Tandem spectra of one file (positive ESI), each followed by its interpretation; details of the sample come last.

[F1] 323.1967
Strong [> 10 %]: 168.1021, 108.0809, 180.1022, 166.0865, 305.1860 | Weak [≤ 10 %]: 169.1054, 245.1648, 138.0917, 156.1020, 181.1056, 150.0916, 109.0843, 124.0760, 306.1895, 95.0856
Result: Tentative composition C17H27N2O4+. Retention 3.1 min.
Fragment ions: 108.0809 = C7H10N+; 138.0917 = C8H12NO+; 150.0916 = C9H12NO+; 156.1020 = C8H14NO2+; 166.0865 = C9H12NO2+; 168.1021 = C9H14NO2+; 180.1022 = C10H14NO2+; 245.1648 = C15H21N2O+ (loss of C2H6O3); 305.1860 = C17H25N2O3+ (loss of H2O)

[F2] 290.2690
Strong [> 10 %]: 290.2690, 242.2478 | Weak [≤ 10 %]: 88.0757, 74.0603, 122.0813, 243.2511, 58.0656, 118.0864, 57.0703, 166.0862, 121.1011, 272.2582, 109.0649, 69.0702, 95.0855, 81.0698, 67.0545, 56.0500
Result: Composition C16H36NO3+; not identified further. Likely class: Organonitrogen compounds. Retention 4.3 min.
Fragment ions: 56.0500 = C3H6N+; 57.0703 = C4H9+; 58.0656 = C3H8N+; 67.0545 = C5H7+; 69.0702 = C5H9+; 74.0603 = C3H8NO+; 81.0698 = C6H9+; 88.0757 = C4H10NO+; 95.0855 = C7H11+; 109.0649 = C7H9O+; 118.0864 = C5H12NO2+; 121.1011 = C9H13+; 122.0813 = C4H12NO3+; 242.2478 = C15H32NO+ (loss of CH4O2); 272.2582 = C16H34NO2+ (loss of H2O); 290.2690 = C16H36NO3+ (precursor)

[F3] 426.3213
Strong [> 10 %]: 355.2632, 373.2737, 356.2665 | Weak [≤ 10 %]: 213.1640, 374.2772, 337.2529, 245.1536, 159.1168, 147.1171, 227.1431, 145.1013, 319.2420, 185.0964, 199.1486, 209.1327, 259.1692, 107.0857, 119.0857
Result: [M+NH4]+ of cholic acid (C24H40O5); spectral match. CC(CCC(=O)O)C1CCC2C3C(O)CC4CC(O)CCC4(C)C3CC(O)C12C. Retention 4.3 min.
Fragment ions: 107.0857 = C8H11+; 119.0857 = C9H11+; 145.1013 = C11H13+; 147.1171 = C11H15+; 159.1168 = C12H15+; 199.1486 = C15H19+; 209.1327 = C16H17+; 213.1640 = C16H21+; 227.1431 = C16H19O+; 337.2529 = C24H33O+ (loss of H11NO4); 355.2632 = C24H35O2+ (loss of H9NO3); 373.2737 = C24H37O3+ (loss of 2 H2O + NH3)

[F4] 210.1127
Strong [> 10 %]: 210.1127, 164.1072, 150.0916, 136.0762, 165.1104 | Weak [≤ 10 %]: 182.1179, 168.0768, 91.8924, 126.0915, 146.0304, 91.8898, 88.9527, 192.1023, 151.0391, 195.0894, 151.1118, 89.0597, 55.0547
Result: Composition C11H16NO3+; not identified further. Retention 3.4 min.
Fragment ions: 55.0547 = C4H7+; 126.0915 = C7H12NO+ (loss of C4H4O2); 136.0762 = C8H10NO+ (loss of C3H6O2); 150.0916 = C9H12NO+ (loss of C2H4O2); 151.0391 = C8H7O3+ (loss of C3H9N); 151.1118 = C10H15O+ (loss of CHNO2); 164.1072 = C10H14NO+ (loss of CH2O2); 182.1179 = C10H16NO2+ (loss of CO); 192.1023 = C11H14NO2+ (loss of H2O); 210.1127 = C11H16NO3+ (precursor)

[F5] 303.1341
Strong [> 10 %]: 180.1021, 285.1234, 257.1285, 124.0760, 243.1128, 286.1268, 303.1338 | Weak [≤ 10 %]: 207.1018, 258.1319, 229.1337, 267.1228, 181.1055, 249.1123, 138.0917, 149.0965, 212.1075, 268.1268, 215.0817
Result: Composition C16H19N2O4+; not identified further. Retention 3.3 min.
Fragment ions: 124.0760 = C7H10NO+; 180.1021 = C10H14NO2+; 207.1018 = C12H15O3+ (loss of C4H4N2O); 229.1337 = C14H17N2O+ (loss of C2H2O3); 243.1128 = C14H15N2O2+ (loss of C2H4O2); 249.1123 = C14H17O4+ (loss of C2H2N2); 257.1285 = C15H17N2O2+ (loss of CH2O2); 285.1234 = C16H17N2O3+ (loss of H2O); 303.1338 = C16H19N2O4+ (precursor)

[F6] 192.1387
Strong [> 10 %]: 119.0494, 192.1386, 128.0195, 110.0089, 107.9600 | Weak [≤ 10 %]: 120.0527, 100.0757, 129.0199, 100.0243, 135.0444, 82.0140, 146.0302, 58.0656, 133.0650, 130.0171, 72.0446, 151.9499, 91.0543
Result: Composition C12H18NO+; not identified further. Retention 4.0 min.
Fragment ions: 100.0757 = C5H10NO+ (loss of C7H8); 119.0494 = C8H7O+ (loss of C4H11N); 192.1386 = C12H18NO+ (precursor)

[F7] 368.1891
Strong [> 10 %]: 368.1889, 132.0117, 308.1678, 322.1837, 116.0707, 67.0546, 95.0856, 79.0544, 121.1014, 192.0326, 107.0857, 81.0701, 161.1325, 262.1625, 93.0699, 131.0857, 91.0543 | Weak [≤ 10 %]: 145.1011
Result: C19H30NO4S+; most likely C19H29NO4S as [M+H]+. No structure assigned. Retention 4.1 min.
Fragment ions: 67.0546 = C5H7+; 79.0544 = C6H7+; 81.0701 = C6H9+; 91.0543 = C7H7+; 93.0699 = C7H9+; 95.0856 = C7H11+; 107.0857 = C8H11+; 116.0707 = C5H10NO2+; 121.1014 = C9H13+; 131.0857 = C10H11+; 132.0117 = C4H6NO2S+; 145.1011 = C11H13+; 161.1325 = C12H17+; 192.0326 = C6H10NO4S+; 262.1625 = C16H24NS+; 308.1678 = C17H26NO2S+ (loss of C2H4O2); 322.1837 = C18H28NO2S+ (loss of CH2O2); 368.1889 = C19H30NO4S+ (precursor)

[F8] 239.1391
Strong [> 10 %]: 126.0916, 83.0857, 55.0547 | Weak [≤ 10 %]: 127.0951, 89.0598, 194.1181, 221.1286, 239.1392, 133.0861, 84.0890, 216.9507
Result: Composition C12H19N2O3+; not identified further. Retention 3.0 min.
Fragment ions: 55.0547 = C4H7+; 83.0857 = C6H11+; 126.0916 = C7H12NO+; 194.1181 = C11H16NO2+ (loss of CH3NO); 221.1286 = C12H17N2O2+ (loss of H2O); 239.1392 = C12H19N2O3+ (precursor)

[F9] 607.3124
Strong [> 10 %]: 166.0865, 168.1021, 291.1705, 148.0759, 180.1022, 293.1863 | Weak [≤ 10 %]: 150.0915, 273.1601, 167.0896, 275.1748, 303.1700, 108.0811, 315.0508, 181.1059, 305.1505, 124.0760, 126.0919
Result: Composition C33H43N4O7+; not identified further. Likely class: Tetrapyrroles and derivatives. Retention 3.9 min.
Fragment ions: 108.0811 = C7H10N+; 148.0759 = C9H10NO+; 150.0915 = C9H12NO+; 166.0865 = C9H12NO2+; 168.1021 = C9H14NO2+; 180.1022 = C10H14NO2+; 273.1601 = C16H21N2O2+; 291.1705 = C16H23N2O3+; 293.1863 = C16H25N2O3+; 303.1700 = C17H23N2O3+

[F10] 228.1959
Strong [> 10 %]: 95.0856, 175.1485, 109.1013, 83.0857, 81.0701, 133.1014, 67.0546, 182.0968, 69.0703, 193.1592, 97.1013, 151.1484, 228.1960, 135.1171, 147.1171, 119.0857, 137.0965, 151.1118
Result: Composition C13H26NO2+; not identified further. Retention 4.2 min.
Fragment ions: 67.0546 = C5H7+; 69.0703 = C5H9+; 81.0701 = C6H9+; 83.0857 = C6H11+; 95.0856 = C7H11+; 97.1013 = C7H13+; 109.1013 = C8H13+; 119.0857 = C9H11+; 133.1014 = C10H13+ (loss of C3H13NO2); 135.1171 = C10H15+ (loss of C3H11NO2); 147.1171 = C11H15+ (loss of C2H11NO2); 151.1118 = C10H15O+ (loss of C3H11NO); 151.1484 = C11H19+ (loss of C2H7NO2); 175.1485 = C13H19+ (loss of 2 H2O + NH3); 193.1592 = C13H21O+ (loss of H2O + NH3); 228.1960 = C13H26NO2+ (precursor)

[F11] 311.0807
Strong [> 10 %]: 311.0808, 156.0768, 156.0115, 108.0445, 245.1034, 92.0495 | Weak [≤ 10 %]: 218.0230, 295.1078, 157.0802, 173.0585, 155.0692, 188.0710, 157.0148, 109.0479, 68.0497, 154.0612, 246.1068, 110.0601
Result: Putatively Sulfadimethoxine (C12H14N4O4S, [M+H]+): COc1cc(NS(=O)(=O)c2ccc(N)cc2)nc(OC)n1 Ambiguous: Sulfadoxine (COc1ncnc(NS(=O)(=O)c2ccc(N)cc2)c1OC) fits too. Retention 3.4 min.
Fragment ions: 92.0495 = C6H6N+; 108.0445 = C6H6NO+; 110.0601 = C6H8NO+; 154.0612 = C6H8N3O2+; 156.0115 = C6H6NO2S+; 156.0768 = C6H10N3O2+; 218.0230 = C6H8N3O4S+ (loss of C6H7N); 245.1034 = C12H13N4O2+ (loss of H2O2S); 311.0808 = C12H15N4O4S+ (precursor)

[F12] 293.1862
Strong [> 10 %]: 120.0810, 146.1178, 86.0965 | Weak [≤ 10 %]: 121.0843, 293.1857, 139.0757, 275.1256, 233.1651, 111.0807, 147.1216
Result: C16H25N2O3+; most likely C16H24N2O3 as [M+H]+. No structure assigned. Retention 3.1 min.
Fragment ions: 86.0965 = C5H12N+; 120.0810 = C8H10N+; 139.0757 = C8H11O2+; 146.1178 = C7H16NO2+; 293.1857 = C16H25N2O3+ (precursor)
Possible structures for C16H24N2O3 [M+H]+ (probability): 46% COC(=O)C(CC(C)C)NC(=O)C(N)Cc1ccccc1; 7% COC(=O)C(Cc1ccccc1)NC(=O)C(N)CC(C)C; 3% CCC(C)C(NC(=O)C(N)Cc1ccccc1)C(=O)OC (in silico); 44% other

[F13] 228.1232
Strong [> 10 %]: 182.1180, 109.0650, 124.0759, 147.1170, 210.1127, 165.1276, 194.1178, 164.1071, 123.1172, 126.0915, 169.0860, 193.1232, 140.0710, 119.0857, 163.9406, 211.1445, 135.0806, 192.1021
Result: C11H18NO4+; most likely C11H17NO4 as [M+H]+. No structure assigned. Retention 3.0 min.
Fragment ions: 109.0650 = C7H9O+; 119.0857 = C9H11+; 123.1172 = C9H15+; 124.0759 = C7H10NO+; 126.0915 = C7H12NO+; 135.0806 = C9H11O+ (loss of C2H7NO3); 140.0710 = C7H10NO2+ (loss of C4H8O2); 164.1071 = C10H14NO+ (loss of CH2O2 + H2O); 169.0860 = C9H13O3+ (loss of C2H5NO); 182.1180 = C10H16NO2+ (loss of CH2O2); 192.1021 = C11H14NO2+ (loss of 2 H2O); 210.1127 = C11H16NO3+ (loss of H2O)

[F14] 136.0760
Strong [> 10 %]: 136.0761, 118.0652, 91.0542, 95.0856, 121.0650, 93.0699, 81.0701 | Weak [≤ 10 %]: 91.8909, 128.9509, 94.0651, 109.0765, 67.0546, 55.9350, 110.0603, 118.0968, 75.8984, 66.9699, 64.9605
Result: Composition C8H10NO+; not identified further. Retention 3.2 min.
Fragment ions: 67.0546 = C5H7+ (loss of C3H3NO); 81.0701 = C6H9+ (loss of C2HNO); 91.0542 = C7H7+ (loss of CH3NO); 93.0699 = C7H9+ (loss of HNCO); 94.0651 = C6H8N+ (loss of C2H2O); 110.0603 = C6H8NO+ (loss of C2H2); 118.0652 = C8H8N+ (loss of H2O); 136.0761 = C8H10NO+ (precursor)

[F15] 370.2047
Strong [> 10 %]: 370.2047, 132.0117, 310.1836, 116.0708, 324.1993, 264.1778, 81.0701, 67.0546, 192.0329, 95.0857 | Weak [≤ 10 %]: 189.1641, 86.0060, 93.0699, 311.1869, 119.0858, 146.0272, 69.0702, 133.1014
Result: C19H32NO4S+; most likely C19H31NO4S as [M+H]+. No structure assigned. Retention 4.3 min.
Fragment ions: 67.0546 = C5H7+; 69.0702 = C5H9+; 81.0701 = C6H9+; 86.0060 = C3H4NS+; 93.0699 = C7H9+; 95.0857 = C7H11+; 116.0708 = C5H10NO2+; 119.0858 = C9H11+; 132.0117 = C4H6NO2S+; 133.1014 = C10H13+; 146.0272 = C5H8NO2S+; 189.1641 = C14H21+; 192.0329 = C6H10NO4S+; 264.1778 = C16H26NS+; 310.1836 = C17H28NO2S+ (loss of C2H4O2); 324.1993 = C18H30NO2S+ (loss of CH2O2); 370.2047 = C19H32NO4S+ (precursor)

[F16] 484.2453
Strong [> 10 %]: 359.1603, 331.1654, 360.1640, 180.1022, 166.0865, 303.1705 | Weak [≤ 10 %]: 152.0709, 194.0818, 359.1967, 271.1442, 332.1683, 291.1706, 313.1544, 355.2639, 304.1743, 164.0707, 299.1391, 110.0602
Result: C26H34N3O6+; most likely C26H33N3O6 as [M+H]+. No structure assigned. Retention 3.7 min.
Fragment ions: 152.0709 = C8H10NO2+; 166.0865 = C9H12NO2+; 180.1022 = C10H14NO2+; 194.0818 = C10H12NO3+; 271.1442 = C16H19N2O2+; 291.1706 = C16H23N2O3+; 303.1705 = C17H23N2O3+; 331.1654 = C18H23N2O4+; 359.1603 = C19H23N2O5+; 359.1967 = C20H27N2O4+

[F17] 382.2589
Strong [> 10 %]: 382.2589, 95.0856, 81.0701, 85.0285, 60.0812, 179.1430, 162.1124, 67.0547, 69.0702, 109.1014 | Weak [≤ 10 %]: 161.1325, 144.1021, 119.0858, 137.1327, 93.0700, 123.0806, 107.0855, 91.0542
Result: CAR 14:3;O, C21H35NO5, [M+H]+; acylcarnitine by its class-specific fragments. Retention 4.2 min.
Fragment ions: 60.0812 = C3H10N+; 67.0547 = C5H7+; 69.0702 = C5H9+; 81.0701 = C6H9+; 85.0285 = C4H5O2+; 91.0542 = C7H7+; 93.0700 = C7H9+; 95.0856 = C7H11+; 107.0855 = C8H11+; 109.1014 = C8H13+; 119.0858 = C9H11+; 123.0806 = C8H11O+; 137.1327 = C10H17+; 144.1021 = C7H14NO2+; 161.1325 = C12H17+; 162.1124 = C7H16NO3+; 179.1430 = C12H19O+; 382.2589 = C21H36NO5+ (precursor)

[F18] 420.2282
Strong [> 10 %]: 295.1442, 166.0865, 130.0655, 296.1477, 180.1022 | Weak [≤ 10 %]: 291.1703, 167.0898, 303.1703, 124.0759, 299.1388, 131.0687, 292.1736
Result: Tentative composition C25H30N3O3+. Retention 4.2 min.
Fragment ions: 130.0655 = C9H8N+; 166.0865 = C9H12NO2+; 180.1022 = C10H14NO2+; 291.1703 = C16H23N2O3+; 295.1442 = C18H19N2O2+; 303.1703 = C17H23N2O3+

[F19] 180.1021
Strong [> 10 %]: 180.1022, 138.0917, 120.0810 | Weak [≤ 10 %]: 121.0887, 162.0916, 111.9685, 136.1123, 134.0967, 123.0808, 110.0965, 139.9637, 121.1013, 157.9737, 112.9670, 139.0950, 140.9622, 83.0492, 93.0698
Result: Composition C10H14NO2+; not identified further. Retention 3.3 min.
Fragment ions: 83.0492 = C5H7O+ (loss of C5H7NO); 93.0698 = C7H9+ (loss of C3H5NO2); 110.0965 = C7H12N+ (loss of C3H2O2); 120.0810 = C8H10N+ (loss of C2H4O2); 121.0887 = C8H11N+•; 121.1013 = C9H13+ (loss of CHNO2); 123.0808 = C8H11O+ (loss of C2H3NO); 134.0967 = C9H12N+ (loss of CH2O2); 136.1123 = C9H14N+ (loss of CO2); 138.0917 = C8H12NO+ (loss of C2H2O); 162.0916 = C10H12NO+ (loss of H2O); 180.1022 = C10H14NO2+ (precursor)

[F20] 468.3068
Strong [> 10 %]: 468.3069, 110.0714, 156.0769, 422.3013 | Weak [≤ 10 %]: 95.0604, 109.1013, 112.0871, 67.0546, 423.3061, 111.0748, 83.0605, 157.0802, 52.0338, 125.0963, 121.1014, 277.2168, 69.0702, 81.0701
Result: C24H42N3O6+; most likely C24H41N3O6 as [M+H]+. No structure assigned. Retention 3.3 min.
Fragment ions: 67.0546 = C5H7+; 83.0605 = C4H7N2+; 95.0604 = C5H7N2+; 109.1013 = C8H13+; 110.0714 = C5H8N3+; 112.0871 = C5H10N3+; 121.1014 = C9H13+; 125.0963 = C8H13O+; 156.0769 = C6H10N3O2+; 277.2168 = C18H29O2+; 422.3013 = C23H40N3O4+ (loss of CH2O2); 468.3069 = C24H42N3O6+ (precursor)

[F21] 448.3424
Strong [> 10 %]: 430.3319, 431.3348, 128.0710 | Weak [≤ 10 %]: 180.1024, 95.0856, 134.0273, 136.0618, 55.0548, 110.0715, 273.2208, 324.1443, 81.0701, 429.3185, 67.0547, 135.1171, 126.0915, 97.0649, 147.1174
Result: Composition C27H46NO4+; not identified further. Retention 3.5 min.
Fragment ions: 55.0548 = C4H7+; 67.0547 = C5H7+; 81.0701 = C6H9+; 95.0856 = C7H11+; 128.0710 = C6H10NO2+; 135.1171 = C10H15+; 180.1024 = C10H14NO2+; 273.2208 = C19H29O+; 430.3319 = C27H44NO3+ (loss of H2O)

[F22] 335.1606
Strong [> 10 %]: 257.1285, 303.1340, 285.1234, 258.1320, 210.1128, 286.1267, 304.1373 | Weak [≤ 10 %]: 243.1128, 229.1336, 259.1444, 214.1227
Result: C17H23N2O5+; most likely C17H22N2O5 as [M+H]+. No structure assigned. Retention 3.3 min.
Fragment ions: 210.1128 = C11H16NO3+; 229.1336 = C14H17N2O+; 243.1128 = C14H15N2O2+ (loss of C3H8O3); 257.1285 = C15H17N2O2+ (loss of C2H6O3); 259.1444 = C15H19N2O2+ (loss of C2H4O3); 285.1234 = C16H17N2O3+ (loss of CH6O2); 303.1340 = C16H19N2O4+ (loss of CH4O)

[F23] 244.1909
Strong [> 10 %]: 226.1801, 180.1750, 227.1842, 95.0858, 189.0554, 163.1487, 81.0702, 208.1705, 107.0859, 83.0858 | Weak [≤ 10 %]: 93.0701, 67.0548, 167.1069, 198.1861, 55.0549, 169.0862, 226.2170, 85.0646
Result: C13H26NO3+; most likely C13H25NO3 as [M+H]+. No structure assigned. Retention 3.9 min.
Fragment ions: 55.0549 = C4H7+; 67.0548 = C5H7+; 81.0702 = C6H9+; 83.0858 = C6H11+; 85.0646 = C5H9O+; 93.0701 = C7H9+; 95.0858 = C7H11+; 107.0859 = C8H11+; 163.1487 = C12H19+ (loss of CH7NO3); 167.1069 = C10H15O2+ (loss of C3H11NO); 180.1750 = C12H22N+ (loss of CH2O2 + H2O); 198.1861 = C12H24NO+ (loss of CH2O2); 208.1705 = C13H22NO+ (loss of 2 H2O); 226.1801 = C13H24NO2+ (loss of H2O)

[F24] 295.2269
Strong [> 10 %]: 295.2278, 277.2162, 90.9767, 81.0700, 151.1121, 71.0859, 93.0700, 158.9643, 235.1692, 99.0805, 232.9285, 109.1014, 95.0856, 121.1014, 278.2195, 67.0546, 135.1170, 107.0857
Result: Composition C18H31O3+; not identified further. Retention 4.1 min.
Fragment ions: 67.0546 = C5H7+; 71.0859 = C5H11+; 81.0700 = C6H9+; 93.0700 = C7H9+; 95.0856 = C7H11+; 99.0805 = C6H11O+; 107.0857 = C8H11+; 109.1014 = C8H13+; 121.1014 = C9H13+; 135.1170 = C10H15+; 151.1121 = C10H15O+; 235.1692 = C15H23O2+ (loss of C3H8O); 277.2162 = C18H29O2+ (loss of H2O); 295.2278 = C18H31O3+ (precursor)

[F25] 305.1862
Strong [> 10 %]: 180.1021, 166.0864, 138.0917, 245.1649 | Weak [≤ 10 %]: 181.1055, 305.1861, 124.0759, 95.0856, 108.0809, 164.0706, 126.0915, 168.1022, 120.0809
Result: Composition C17H25N2O3+; not identified further. Retention 3.1 min.
Fragment ions: 95.0856 = C7H11+; 108.0809 = C7H10N+; 124.0759 = C7H10NO+; 138.0917 = C8H12NO+; 166.0864 = C9H12NO2+; 180.1021 = C10H14NO2+; 245.1649 = C15H21N2O+ (loss of C2H4O2); 305.1861 = C17H25N2O3+ (precursor)

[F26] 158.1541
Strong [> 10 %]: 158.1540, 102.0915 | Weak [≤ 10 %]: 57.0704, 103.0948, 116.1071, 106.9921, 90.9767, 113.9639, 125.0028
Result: C9H20NO+; most likely C9H19NO as [M+H]+. No structure assigned. Retention 4.1 min.
Fragment ions: 57.0704 = C4H9+; 102.0915 = C5H12NO+ (loss of C4H8); 158.1540 = C9H20NO+ (precursor)

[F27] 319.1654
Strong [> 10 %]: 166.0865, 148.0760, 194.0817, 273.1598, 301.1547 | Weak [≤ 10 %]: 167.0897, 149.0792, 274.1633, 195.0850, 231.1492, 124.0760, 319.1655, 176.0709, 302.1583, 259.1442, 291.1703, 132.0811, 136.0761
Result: C17H23N2O4+; most likely C17H22N2O4 as [M+H]+. No structure assigned. Retention 3.2 min.
Fragment ions: 124.0760 = C7H10NO+; 148.0760 = C9H10NO+; 166.0865 = C9H12NO2+; 194.0817 = C10H12NO3+; 231.1492 = C14H19N2O+ (loss of C3H4O3); 273.1598 = C16H21N2O2+ (loss of CH2O2); 301.1547 = C17H21N2O3+ (loss of H2O); 319.1655 = C17H23N2O4+ (precursor)

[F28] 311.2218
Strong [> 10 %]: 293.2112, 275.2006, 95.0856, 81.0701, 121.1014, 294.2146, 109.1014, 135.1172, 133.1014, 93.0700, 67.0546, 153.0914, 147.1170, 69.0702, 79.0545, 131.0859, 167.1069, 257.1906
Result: Composition C18H31O4+; not identified further. Retention 3.8 min.
Fragment ions: 67.0546 = C5H7+; 69.0702 = C5H9+; 79.0545 = C6H7+; 81.0701 = C6H9+; 93.0700 = C7H9+; 95.0856 = C7H11+; 109.1014 = C8H13+; 121.1014 = C9H13+; 131.0859 = C10H11+; 133.1014 = C10H13+; 135.1172 = C10H15+; 147.1170 = C11H15+; 153.0914 = C9H13O2+; 167.1069 = C10H15O2+; 257.1906 = C18H25O+ (loss of 3 H2O); 275.2006 = C18H27O2+ (loss of 2 H2O); 293.2112 = C18H29O3+ (loss of H2O)

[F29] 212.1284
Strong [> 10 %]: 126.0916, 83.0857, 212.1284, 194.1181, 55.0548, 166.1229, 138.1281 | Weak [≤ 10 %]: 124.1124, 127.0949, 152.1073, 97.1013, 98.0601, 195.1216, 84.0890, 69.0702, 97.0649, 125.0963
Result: Composition C11H18NO3+; not identified further. Retention 3.2 min.
Fragment ions: 55.0548 = C4H7+; 83.0857 = C6H11+; 97.1013 = C7H13+; 98.0601 = C5H8NO+; 124.1124 = C8H14N+ (loss of C3H4O3); 126.0916 = C7H12NO+ (loss of C4H6O2); 138.1281 = C9H16N+ (loss of C2H2O3); 152.1073 = C9H14NO+ (loss of C2H4O2); 166.1229 = C10H16NO+ (loss of CH2O2); 194.1181 = C11H16NO2+ (loss of H2O); 212.1284 = C11H18NO3+ (precursor)

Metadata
Species: Homo sapiens
MS platform: Q Exactive
Preparation in this study: Stool extracts analysed by LC-MS/MS on a Q Exactive with data-dependent acquisition.
Study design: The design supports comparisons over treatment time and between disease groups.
Clinical group: inflammatory bowel disease
Material: feces
Time: week 2
Dataset: Untargeted Metabolomics Samples UCSD
